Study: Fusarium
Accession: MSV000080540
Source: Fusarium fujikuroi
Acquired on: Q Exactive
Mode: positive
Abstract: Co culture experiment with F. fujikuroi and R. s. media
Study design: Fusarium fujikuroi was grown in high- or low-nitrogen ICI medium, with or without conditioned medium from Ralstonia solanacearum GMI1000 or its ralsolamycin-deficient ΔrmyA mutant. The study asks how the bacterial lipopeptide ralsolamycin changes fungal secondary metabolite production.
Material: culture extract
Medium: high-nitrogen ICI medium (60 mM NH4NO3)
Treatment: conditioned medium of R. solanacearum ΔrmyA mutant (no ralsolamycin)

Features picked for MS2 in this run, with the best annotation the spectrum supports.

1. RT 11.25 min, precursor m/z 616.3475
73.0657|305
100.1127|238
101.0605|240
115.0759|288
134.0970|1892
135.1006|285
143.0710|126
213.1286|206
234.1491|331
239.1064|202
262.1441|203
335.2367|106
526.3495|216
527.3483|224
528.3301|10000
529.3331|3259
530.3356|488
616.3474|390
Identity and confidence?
No annotation.

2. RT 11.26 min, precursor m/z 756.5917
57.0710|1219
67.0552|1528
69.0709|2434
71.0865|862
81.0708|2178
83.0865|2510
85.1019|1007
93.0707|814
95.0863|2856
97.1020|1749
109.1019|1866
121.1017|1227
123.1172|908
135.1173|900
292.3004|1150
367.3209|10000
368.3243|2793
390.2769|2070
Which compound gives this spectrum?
Likely formula C43H82NO7P ([M+H]+, ion C43H83NO7P+). (p = 0.98).
Fragment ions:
m/z 390.2769 C20H41NO4P+
m/z 367.3209 C23H43O3+
m/z 292.3004 C20H38N+
m/z 135.1173 C10H15+
m/z 123.1172 C9H15+
m/z 121.1017 C9H13+
m/z 109.1019 C8H13+
m/z 97.1020 C7H13+
m/z 95.0863 C7H11+
m/z 93.0707 C7H9+
m/z 85.1019 C6H13+
m/z 83.0865 C6H11+
m/z 81.0708 C6H9+
m/z 71.0865 C5H11+
m/z 69.0709 C5H9+
m/z 67.0552 C5H7+
m/z 57.0710 C4H9+

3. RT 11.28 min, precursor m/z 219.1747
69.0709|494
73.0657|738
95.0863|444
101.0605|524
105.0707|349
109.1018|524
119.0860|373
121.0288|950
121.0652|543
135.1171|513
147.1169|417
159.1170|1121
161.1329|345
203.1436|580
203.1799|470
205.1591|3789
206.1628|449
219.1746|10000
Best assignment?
Composition C15H23O+; not identified further. (p = 1.00).
Fragment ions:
m/z 219.1746 precursor
m/z 205.1591 C14H21O+ loss of CH2
m/z 203.1436 C14H19O+ loss of CH4
m/z 161.1329 C12H17+ loss of C3H6O
m/z 159.1170 C12H15+ loss of C3H8O
m/z 147.1169 C11H15+ loss of C4H8O
m/z 135.1171 C10H15+ loss of C5H8O
m/z 121.0652 C8H9O+ loss of C7H14
m/z 119.0860 C9H11+
m/z 109.1018 C8H13+
m/z 105.0707 C8H9+
m/z 95.0863 C7H11+
m/z 73.0657 C4H9O+
m/z 69.0709 C5H9+
Chance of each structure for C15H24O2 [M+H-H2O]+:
2,6-di-tert-butyl-4-methoxyphenol, COc1cc(C(C)(C)C)c(O)c(C(C)(C)C)c1, p=0.12
3,5-Di-tert-butyl-4-hydroxybenzyl alcohol, CC(C)(C)c1cc(CO)cc(C(C)(C)C)c1O, p=0.10
not listed, p=0.78

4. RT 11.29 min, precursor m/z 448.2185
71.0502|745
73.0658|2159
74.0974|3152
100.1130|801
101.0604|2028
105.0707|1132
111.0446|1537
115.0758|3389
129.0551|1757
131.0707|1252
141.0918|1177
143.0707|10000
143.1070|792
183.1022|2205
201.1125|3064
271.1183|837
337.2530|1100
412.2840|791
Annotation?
Composition C20H34NO10+; not identified further. (p = 0.93).
Fragment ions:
m/z 271.1183 C13H19O6+
m/z 201.1125 C10H17O4+
m/z 183.1022 C10H15O3+
m/z 143.1070 C8H15O2+
m/z 141.0918 C8H13O2+
m/z 131.0707 C6H11O3+
m/z 129.0551 C6H9O3+
m/z 115.0758 C6H11O2+
m/z 111.0446 C6H7O2+
m/z 105.0707 C8H9+
m/z 101.0604 C5H9O2+
m/z 73.0658 C4H9O+
m/z 71.0502 C4H7O+

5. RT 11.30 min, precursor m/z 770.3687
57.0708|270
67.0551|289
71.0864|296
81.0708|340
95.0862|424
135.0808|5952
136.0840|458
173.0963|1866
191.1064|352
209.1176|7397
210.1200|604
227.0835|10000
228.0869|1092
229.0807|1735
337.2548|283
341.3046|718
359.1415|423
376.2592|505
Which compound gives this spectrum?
Unknown.

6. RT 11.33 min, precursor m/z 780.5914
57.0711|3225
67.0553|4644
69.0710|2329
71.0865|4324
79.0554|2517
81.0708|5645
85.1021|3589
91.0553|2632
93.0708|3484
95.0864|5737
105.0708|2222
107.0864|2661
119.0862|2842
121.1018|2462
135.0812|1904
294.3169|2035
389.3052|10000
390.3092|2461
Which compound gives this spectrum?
Composition C45H83NO7P+; not identified further. (p = 0.96).
Fragment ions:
m/z 389.3052 C25H41O3+
m/z 294.3169 C20H40N+
m/z 135.0812 C9H11O+
m/z 121.1018 C9H13+
m/z 119.0862 C9H11+
m/z 107.0864 C8H11+
m/z 105.0708 C8H9+
m/z 95.0864 C7H11+
m/z 93.0708 C7H9+
m/z 91.0553 C7H7+
m/z 85.1021 C6H13+
m/z 81.0708 C6H9+
m/z 79.0554 C6H7+
m/z 71.0865 C5H11+
m/z 69.0710 C5H9+
m/z 67.0553 C5H7+
m/z 57.0711 C4H9+

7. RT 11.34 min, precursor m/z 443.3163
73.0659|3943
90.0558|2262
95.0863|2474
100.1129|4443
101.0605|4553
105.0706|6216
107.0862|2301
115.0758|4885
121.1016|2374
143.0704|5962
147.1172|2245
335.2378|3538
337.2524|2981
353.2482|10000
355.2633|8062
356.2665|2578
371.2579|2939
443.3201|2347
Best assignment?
Composition C28H43O4+; not identified further. (p = 0.98).
Fragment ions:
m/z 443.3201 precursor
m/z 371.2579 C24H35O3+ loss of C4H8O
m/z 355.2633 C24H35O2+ loss of C4H8O2
m/z 353.2482 C24H33O2+ loss of C4H10O2
m/z 337.2524 C24H33O+
m/z 147.1172 C11H15+
m/z 121.1016 C9H13+
m/z 115.0758 C6H11O2+
m/z 107.0862 C8H11+
m/z 105.0706 C8H9+
m/z 101.0605 C5H9O2+
m/z 95.0863 C7H11+
m/z 73.0659 C4H9O+
Chance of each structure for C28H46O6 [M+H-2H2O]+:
CC(CCC(=O)OCC=CCO)C1CCC2C3C(O)CC4CC(O)CCC4(C)C3CC(O)C12C, p=0.14
not listed, p=0.86

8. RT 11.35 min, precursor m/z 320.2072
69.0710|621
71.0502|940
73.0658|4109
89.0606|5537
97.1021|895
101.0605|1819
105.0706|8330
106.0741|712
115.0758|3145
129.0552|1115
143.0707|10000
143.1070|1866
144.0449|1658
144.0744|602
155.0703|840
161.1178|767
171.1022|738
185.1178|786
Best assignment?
Likely formula C15H26O6 ([M+NH4]+, ion C15H30NO6+). (p = 0.93).
Fragment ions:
m/z 185.1178 C10H17O3+
m/z 171.1022 C9H15O3+
m/z 161.1178 C8H17O3+
m/z 155.0703 C8H11O3+
m/z 143.1070 C8H15O2+
m/z 129.0552 C6H9O3+
m/z 115.0758 C6H11O2+
m/z 105.0706 C8H9+
m/z 101.0605 C5H9O2+
m/z 97.1021 C7H13+
m/z 89.0606 C4H9O2+
m/z 73.0658 C4H9O+
m/z 71.0502 C4H7O+
m/z 69.0710 C5H9+

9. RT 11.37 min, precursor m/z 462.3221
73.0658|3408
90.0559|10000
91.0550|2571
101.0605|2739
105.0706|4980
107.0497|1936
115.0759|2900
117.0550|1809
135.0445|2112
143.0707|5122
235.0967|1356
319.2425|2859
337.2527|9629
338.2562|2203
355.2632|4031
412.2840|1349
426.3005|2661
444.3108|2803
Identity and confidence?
Composition C27H44NO5+; not identified further. Likely class: Steroids and steroid derivatives. (p = 1.00).
Fragment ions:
m/z 444.3108 C27H42NO4+ loss of H2O
m/z 426.3005 C27H40NO3+ loss of 2 H2O
m/z 412.2840 C26H38NO3+ loss of CH6O2
m/z 355.2632 C24H35O2+
m/z 337.2527 C24H33O+
m/z 319.2425 C24H31+
m/z 235.0967 C13H15O4+
m/z 135.0445 C8H7O2+
m/z 117.0550 C5H9O3+
m/z 115.0759 C6H11O2+
m/z 107.0497 C7H7O+
m/z 105.0706 C8H9+
m/z 101.0605 C5H9O2+
m/z 91.0550 C7H7+
m/z 90.0559 C3H8NO2+
m/z 73.0658 C4H9O+

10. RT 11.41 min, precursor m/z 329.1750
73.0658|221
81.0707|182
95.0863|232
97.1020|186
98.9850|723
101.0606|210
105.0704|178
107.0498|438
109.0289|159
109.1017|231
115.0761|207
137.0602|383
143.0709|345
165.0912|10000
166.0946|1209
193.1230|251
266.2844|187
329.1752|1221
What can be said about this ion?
Composition C20H25O4+; not identified further. (p = 0.99).
Fragment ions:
m/z 329.1752 precursor
m/z 165.0912 C10H13O2+
m/z 107.0498 C7H7O+

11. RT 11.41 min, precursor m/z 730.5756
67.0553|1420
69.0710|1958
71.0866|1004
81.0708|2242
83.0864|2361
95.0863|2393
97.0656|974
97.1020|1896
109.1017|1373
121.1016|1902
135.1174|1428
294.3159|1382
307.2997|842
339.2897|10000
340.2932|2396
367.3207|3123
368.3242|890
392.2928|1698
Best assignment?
Composition C41H81NO7P+; not identified further. (p = 1.00).
Fragment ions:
m/z 392.2928 C20H43NO4P+
m/z 367.3207 C23H43O3+
m/z 339.2897 C21H39O3+
m/z 307.2997 C21H39O+
m/z 294.3159 C20H40N+
m/z 135.1174 C10H15+
m/z 121.1016 C9H13+
m/z 109.1017 C8H13+
m/z 97.1020 C7H13+
m/z 97.0656 C6H9O+
m/z 95.0863 C7H11+
m/z 83.0864 C6H11+
m/z 81.0708 C6H9+
m/z 71.0866 C5H11+
m/z 69.0710 C5H9+
m/z 67.0553 C5H7+

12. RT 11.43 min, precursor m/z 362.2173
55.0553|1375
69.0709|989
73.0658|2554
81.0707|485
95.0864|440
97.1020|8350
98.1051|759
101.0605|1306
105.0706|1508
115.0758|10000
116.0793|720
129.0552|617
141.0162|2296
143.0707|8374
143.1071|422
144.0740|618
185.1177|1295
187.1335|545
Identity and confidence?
Likely formula C17H28O7 ([M+NH4]+, ion C17H32NO7+). (p = 0.93).
Fragment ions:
m/z 187.1335 C10H19O3+
m/z 185.1177 C10H17O3+
m/z 143.1071 C8H15O2+
m/z 129.0552 C6H9O3+
m/z 115.0758 C6H11O2+
m/z 105.0706 C8H9+
m/z 101.0605 C5H9O2+
m/z 97.1020 C7H13+
m/z 95.0864 C7H11+
m/z 81.0707 C6H9+
m/z 73.0658 C4H9O+
m/z 69.0709 C5H9+
m/z 55.0553 C4H7+
